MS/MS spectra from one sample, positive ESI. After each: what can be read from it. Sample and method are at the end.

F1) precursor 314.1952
strong (>30%): 189.1271 [C13H17O+] 279.1584 [C16H23O4+ (loss of H2O + NH3)]
medium (5-30%): 107.0855 [C8H11+] 113.0595 [C6H9O2+] 121.1012 [C9H13+] 147.0805 [C10H11O+] 161.1323 [C12H17+] 177.1271 [C12H17O+] 205.1221 [C13H17O2+] 207.1375 [C13H19O2+] 221.1534 [C14H21O2+ (loss of C2H7NO3)] 233.1531 [C15H21O2+ (loss of CH7NO3)] 235.1328 [C14H19O3+ (loss of C2H9NO2)] 249.1480 [C15H21O3+ (loss of CH7NO2)] 297.1691 [C16H25O5+ (loss of NH3)]
weak (<5%): 119.0852 133.1009 135.0803 [C9H11O+] 161.0961 [C11H13O+] 163.0752 217.1217 251.1635
Ion formula C16H28NO5+; adduct and structure open. RT 3.4 min.

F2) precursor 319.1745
strong (>30%): 95.0854 [C7H11+] 123.0803 [C8H11O+] 169.0858 [C9H13O3+] 213.1119 [C11H17O4+]
medium (5-30%): 89.0597 [C4H9O2+] 109.0647 [C7H9O+] 133.0858 [C6H13O3+] 141.0907 [C8H13O2+] 151.0754 [C9H11O2+] 151.0949 167.1066 [C10H15O2+] 185.1169 [C10H17O3+] 195.1016 273.2035 301.1628
weak (<5%): 113.0962 133.1012 150.0913 157.0495 257.1385 275.1483 301.1980
Ion formula C15H27O7+; adduct and structure open. RT 2.8 min.

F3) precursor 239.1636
strong (>30%): 105.0334 [C7H5O+] 163.0752 177.1272 [C12H17O+ (loss of C2H6O2)]
medium (5-30%): 121.0646 [C8H9O+] 139.0751 [C8H11O2+] 195.1376 [C12H19O2+ (loss of C2H4O)] 239.1646 [precursor]
weak (<5%): 93.0698 107.0854 117.0908 121.1007 123.0438 149.1322 153.0910
Ion formula C14H23O3+; adduct and structure open. RT 3.5 min.

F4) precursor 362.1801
strong (>30%): 113.0595 [C6H9O2+] 171.0649 [C8H11O4+]
medium (5-30%): 111.0439 [C6H7O2+] 127.0387 [C6H7O3+]
weak (<5%): 99.0439 127.0752 171.1012
Likely formula C16H24O8 ([M+NH4]+, ion C16H28NO8+). Likely class: Carboxylic acids and derivatives. RT 3.7 min.

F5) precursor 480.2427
strong (>30%): 113.0596 [C6H9O2+]
medium (5-30%): 89.0597 [C4H9O2+] 133.0858 [C6H13O3+] 135.0803 [C9H11O+] 209.1169 [C12H17O3+] 241.1436 [C13H21O4+] 245.1019 [C11H17O6+] 269.1384 [C14H21O5+] 285.1685 [C15H25O5+] 313.1626
weak (<5%): 86.0964 111.0440 151.0754 151.1117 157.0493 179.1068 [C11H15O2+] 277.1422 289.1279 357.1905
Likely formula C21H34O11 ([M+NH4]+, ion C21H38NO11+). RT 3.3 min.

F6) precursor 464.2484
strong (>30%): 267.1586 [C15H23O4+] 385.1853 [C19H29O8+ (loss of C2H9NO2)]
medium (5-30%): 89.0597 [C4H9O2+] 133.0857 [C6H13O3+] 207.1377 [C13H19O2+] 235.1328 [C14H19O3+] 249.1482 [C15H21O3+] 253.1432 [C14H21O4+] 277.1428 295.1534 313.1638 [C16H25O6+]
weak (<5%): 113.0594 [C6H9O2+] 149.0961 165.1270 173.1321 189.1268 217.1222 297.1326 339.1803 [C18H27O6+] 341.1595 357.1900 429.2124
Likely formula C21H34O10 ([M+NH4]+, ion C21H38NO10+). RT 3.0 min.

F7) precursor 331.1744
strong (>30%): 111.0804 [C7H11O+] 113.0596 [C6H9O2+] 153.0909 [C9H13O2+] 181.0857 [C10H13O3+] 225.1120 [C12H17O4+]
medium (5-30%): 89.0597 [C4H9O2+] 109.1010 [C8H13+] 133.0860 [C6H13O3+] 135.0801 [C9H11O+] 181.1215 [C11H17O2+] 331.1736 [precursor]
weak (<5%): 87.0440 [C4H7O2+] 107.0855 123.0803 123.1167 151.0966 [C6H15O4+] 179.1059 195.0628 211.0959 219.1740 [C15H23O+] 262.1434 296.1561
Tentative composition C16H27O7+. RT 2.8 min.

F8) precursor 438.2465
strong (>30%): 113.0594 [C6H9O2+] 135.0801 [C9H11O+] 151.0751 [C9H11O2+] 159.0801 [C11H11O+] 173.0958 [C12H13O+] 177.0906 [C11H13O2+] 179.1063 [C11H15O2+] 195.1012 [C11H15O3+] 203.1064 [C13H15O2+] 223.1325 [C13H19O3+]
medium (5-30%): 89.0596 [C4H9O2+] 115.0751 [C6H11O2+] 119.0489 [C8H7O+] 131.0489 [C9H7O+] 133.0856 [C6H13O3+] 157.0856 [C8H13O3+] 161.0958 [C11H13O+] 191.1059 [C12H15O2+] 221.1169 [C13H17O3+] 265.1429 [C15H21O4+] 267.1582 [C15H23O4+] 271.1532 [C14H23O5+]
Likely formula C23H32O7 ([M+NH4]+, ion C23H36NO7+). RT 3.5 min.

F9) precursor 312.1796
strong (>30%): 109.1011 [C8H13+] 113.0596 [C6H9O2+] 130.0862 [C6H12NO2+] 155.1066 [C9H15O2+] 208.1331 [C12H18NO2+] 294.1694 [C16H24NO4+ (loss of H2O)]
medium (5-30%): 137.0960 [C9H13O+] 180.1382 [C11H18NO+] 183.1015 [C10H15O3+] 226.1437 [C12H20NO3+ (loss of C4H6O2)] 312.1798 [precursor]
weak (<5%): 266.1751
Ion formula C16H26NO5+; adduct and structure open. Likely class: Carboxylic acids and derivatives. RT 3.0 min.

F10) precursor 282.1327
strong (>30%): 99.0440 [C5H7O2+] 138.0548 [C7H8NO2+] 166.0862 [C9H12NO2+] 178.0861 [C10H12NO2+] 282.1331 [precursor]
medium (5-30%): 94.0651 [C6H8N+] 117.0545 [C5H9O3+] 120.0444 [C7H6NO+] 150.0548 [C8H8NO2+] 236.0916 [C12H14NO4+ (loss of C2H6O)]
weak (<5%): 81.0335 106.0651 236.1265 254.1026
Likely formula C14H19NO5 ([M+H]+, ion C14H20NO5+). Likely class: Benzene and substituted derivatives. RT 3.1 min.

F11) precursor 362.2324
strong (>30%): 194.1173 [C11H16NO2+] 362.2323 [precursor]
medium (5-30%): 150.0911 [C9H12NO+] 271.1925 [C18H25NO+•] 316.2266 [C20H30NO2+ (loss of CH2O2)] 344.2217 [C21H30NO3+ (loss of H2O)]
weak (<5%): 135.1164 176.1069 202.1225 233.1406 234.1123 [C13H16NO3+] 256.1690
Likely formula C21H31NO4 ([M+H]+, ion C21H32NO4+). RT 2.9 min.

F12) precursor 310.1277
strong (>30%): 178.0860 [C10H12NO2+] 194.0810 [C10H12NO3+]
medium (5-30%): 99.0440 [C5H7O2+] 122.0600 [C7H8NO+] 127.0864 166.0498 [C8H8NO3+] 235.1134 264.1228 [C14H18NO4+ (loss of CH2O2)]
weak (<5%): 135.0804 150.0547 [C8H8NO2+] 156.1021 166.0862 [C9H12NO2+] 236.1282 246.1123 282.1324 [C14H20NO5+ (loss of CO)] 310.1244 [precursor]
Likely formula C15H19NO6 ([M+H]+, ion C15H20NO6+). RT 2.9 min.

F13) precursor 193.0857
strong (>30%): 121.0283 [C7H5O2+ (loss of C4H8O)]
medium (5-30%): 95.0490 [C6H7O+ (loss of C5H6O2)] 107.0491 [C7H7O+ (loss of C4H6O2)] 121.0646 [C8H9O+ (loss of C3H4O2)] 123.0439 [C7H7O2+ (loss of C4H6O)] 139.0388 147.0803 [C10H11O+ (loss of CH2O2)] 151.0389 175.0753 [C11H11O2+ (loss of H2O)]
weak (<5%): 91.0541 [C7H7+] 119.0855 131.0490 133.0283 [C8H5O2+ (loss of C3H8O)] 133.0646 [C9H9O+ (loss of C2H4O2)]
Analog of 1-[3-hydroxy-2-(2-hydroxypropan-2-yl)-2,3-dihydro-1-benzofuran-5-yl]ethanone (CC(=O)c1ccc2c(c1)C(O)C(C(C)(C)O)O2); mass difference -44.0262, -C2H4O. 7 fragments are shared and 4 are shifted. Likely C11H12O3, observed as [M+H]+. Treat the relationship as a lead only. RT 3.1 min.

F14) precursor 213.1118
strong (>30%): 95.0854 [C7H11+] 123.0802 [C8H11O+ (loss of C3H6O3)] 151.0752 [C9H11O2+ (loss of C2H6O2)]
medium (5-30%): 109.0647 [C7H9O+] 157.0494 167.1065 [C10H15O2+ (loss of CH2O2)] 169.0857 [C9H13O3+ (loss of C2H4O)] 195.1013 [C11H15O3+ (loss of H2O)] 213.1121 [precursor]
weak (<5%): 135.0802 141.0907 [C8H13O2+ (loss of C3H4O2)] 196.0914
Level 3: related to the [M+H]+ ion of Cantharidin, CC12C(=O)OC(=O)C1(C)C1CCC2O1, with +CH4 (+16.0313 Da). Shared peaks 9, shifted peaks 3. Likely C11H16O4, observed as [M+H]+. Treat the relationship as a lead only. RT 2.7 min.

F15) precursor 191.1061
strong (>30%): 119.0490 [C8H7O+ (loss of C4H8O)] 161.0959 [C11H13O+ (loss of CH2O)]
medium (5-30%): 91.0541 [C7H7+] 105.9628 131.0490 [C9H7O+ (loss of C3H8O)] 173.0959 [C12H13O+ (loss of H2O)] 191.1046 [precursor]
weak (<5%): 145.0645 149.0597 159.0802
Ion formula C12H15O2+; adduct and structure open. RT 3.4 min.

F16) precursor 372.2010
strong (>30%): 245.1534 [C16H21O2+] 291.1584 [C17H23O4+ (loss of CH7NO3)] 337.1641 [C18H25O6+ (loss of H2O + NH3)]
medium (5-30%): 171.0652 [C8H11O4+] 199.1479 [C15H19+] 221.1535 [C14H21O2+] 249.1118 263.1638 [C16H23O3+] 273.1478 [C17H21O3+ (loss of CH9NO4)] 309.1688 [C17H25O5+ (loss of CH5NO2)] 319.1535 [C18H23O5+ (loss of 2 H2O + NH3)]
weak (<5%): 133.1010 135.0803 143.0698 187.1115 205.0860 227.1420 233.1163 255.1376 301.1430
Likely formula C18H26O7 ([M+NH4]+, ion C18H30NO7+). RT 2.9 min.

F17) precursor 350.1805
strong (>30%): 113.0596 [C6H9O2+]
medium (5-30%): 151.0753 [C9H11O2+] 159.0651 [C7H11O4+] 219.1743
weak (<5%): 127.0753 132.0652 227.1283
Ion C15H28NO8+; neutral C15H24O8, RDBE 4; structure open. RT 3.2 min.

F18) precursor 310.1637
strong (>30%): 101.0596 [C5H9O2+] 264.1225 [C14H18NO4+ (loss of C2H6O)]
medium (5-30%): 127.0752 [C7H11O2+] 145.0856 [C7H13O3+] 148.0752 [C9H10NO+] 248.1277 [C14H18NO3+ (loss of C2H6O2)]
weak (<5%): 83.0492 105.0335 [C7H5O+] 113.0596 [C6H9O2+] 143.0699 162.0548 [C9H8NO2+] 178.0860 [C10H12NO2+] 198.0764 202.0858 310.1649 [precursor]
Ion formula C16H24NO5+; adduct and structure open. RT 3.7 min.

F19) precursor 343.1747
strong (>30%): 145.1010 [C11H13+] 163.1115 [C11H15O+] 191.1063 [C12H15O2+] 219.1014 235.1325 [C14H19O3+] 253.1430 [C14H21O4+ (loss of C3H6O3)] 263.1273 [C15H19O4+ (loss of C2H8O3)] 281.1376 [C15H21O5+ (loss of C2H6O2)]
medium (5-30%): 87.0440 [C4H7O2+] 121.0646 [C8H9O+] 121.1010 [C9H13+] 135.1166 [C10H15+] 147.1167 [C11H15+] 149.0960 [C10H13O+] 173.0958 [C12H13O+] 175.1115 [C12H15O+] 177.0907 [C11H13O2+] 209.1170 [C12H17O3+] 217.1220 [C14H17O2+] 237.1118 [C13H17O4+] 325.1638 [C17H25O6+ (loss of H2O)] 343.1732 [precursor]
Ion formula C17H27O7+; adduct and structure open. RT 2.8 min.

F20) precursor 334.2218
strong (>30%): 89.0597 [C4H9O2+] 113.0595 [C6H9O2+] 133.0858 [C6H13O3+] 165.1272 [C11H17O+] 193.1220
medium (5-30%): 99.0442 [C5H7O2+] 109.0647 [C7H9O+] 121.1012 [C9H13+] 137.1322 [C10H17+] 139.0752 [C8H11O2+] 139.1117 [C9H15O+] 143.0702 [C7H11O3+] 151.0965 [C6H15O4+] 167.1070 [C10H15O2+] 211.0961 211.1325 249.1465 255.1591 [C14H23O4+ (loss of C2H9NO2)] 273.1680 299.1759 317.1581 317.1960 [C16H29O6+ (loss of NH3)]
Likely formula C16H28O6 ([M+NH4]+, ion C16H32NO6+). RT 3.2 min.

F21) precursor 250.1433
strong (>30%): 99.0439 [C5H7O2+] 134.0962 [C9H12N+] 152.1068 [C9H14NO+ (loss of C5H6O2)]
medium (5-30%): 250.1431 [precursor]
weak (<5%): 119.0728
Ion formula C14H20NO3+; adduct and structure open. RT 2.8 min.

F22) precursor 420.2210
strong (>30%): 113.0595 [C6H9O2+] 185.0805 [C9H13O4+]
medium (5-30%): 141.0544 [C7H9O3+] 229.1068 [C11H17O5+] 385.1851 [C19H29O8+ (loss of H2O + NH3)]
weak (<5%): 95.0490 [C6H7O+] 135.0801 167.0701 [C9H11O3+] 177.0907
Likely formula C19H30O9 ([M+NH4]+, ion C19H34NO9+). RT 3.6 min.

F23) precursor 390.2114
strong (>30%): 113.0595 [C6H9O2+] 199.0962 [C10H15O4+]
medium (5-30%): 153.0908 [C9H13O2+]
weak (<5%): 81.0699 127.0751 219.1226
Likely formula C18H28O8 ([M+NH4]+, ion C18H32NO8+). Likely class: Carboxylic acids and derivatives. RT 3.7 min.
Chance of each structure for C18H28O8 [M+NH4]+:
  C=C(C)C(=O)OCCOCCOCCOC(=O)C1CCCCC1C(=O)O (in silico), p=0.08
  C=C(C)C(=O)OCCOCCOCCOC(=O)C1CCC(C(=O)O)CC1 (in silico), p=0.08
  something else, p=0.84

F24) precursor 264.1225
strong (>30%): 122.0599 [C7H8NO+] 178.0861 [C10H12NO2+ (loss of C4H6O2)] 194.0811 [C10H12NO3+ (loss of C4H6O)]
medium (5-30%): 166.0503 [C8H8NO3+ (loss of C6H10O)] 204.1101 205.0854 [C12H13O3+ (loss of C2H5NO)] 264.1195 [precursor]
weak (<5%): 85.0521 94.0650 113.0595 148.0392 150.0552 161.0596 162.0624 194.1169 [C11H16NO2+ (loss of C3H2O2)] 236.1276 236.2205 246.1486
Ion formula C14H18NO4+; adduct and structure open. RT 3.2 min.

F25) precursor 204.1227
strong (>30%): 127.0752 [C7H11O2+ (loss of C2H7NO2)] 141.0908 [C8H13O2+ (loss of CH5NO2)] 187.0963 [C9H15O4+ (loss of NH3)]
medium (5-30%): 81.0700 [C6H9+] 99.0803 [C6H11O+] 109.0647 [C7H9O+ (loss of C2H9NO3)] 155.0701 [C8H11O3+ (loss of CH7NO)] 169.0858 [C9H13O3+ (loss of H2O + NH3)]
weak (<5%): 159.1014
Ion formula C9H18NO4+; adduct and structure open. RT 2.7 min.

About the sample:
Organism: Homo sapiens
MS platform: Q Exactive
Material: tooth powder
Method: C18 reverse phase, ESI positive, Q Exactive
Extract: methanol-water (1:1)
Clinical group: no disease reported
Data set: phase2 1000 teeth
MassIVE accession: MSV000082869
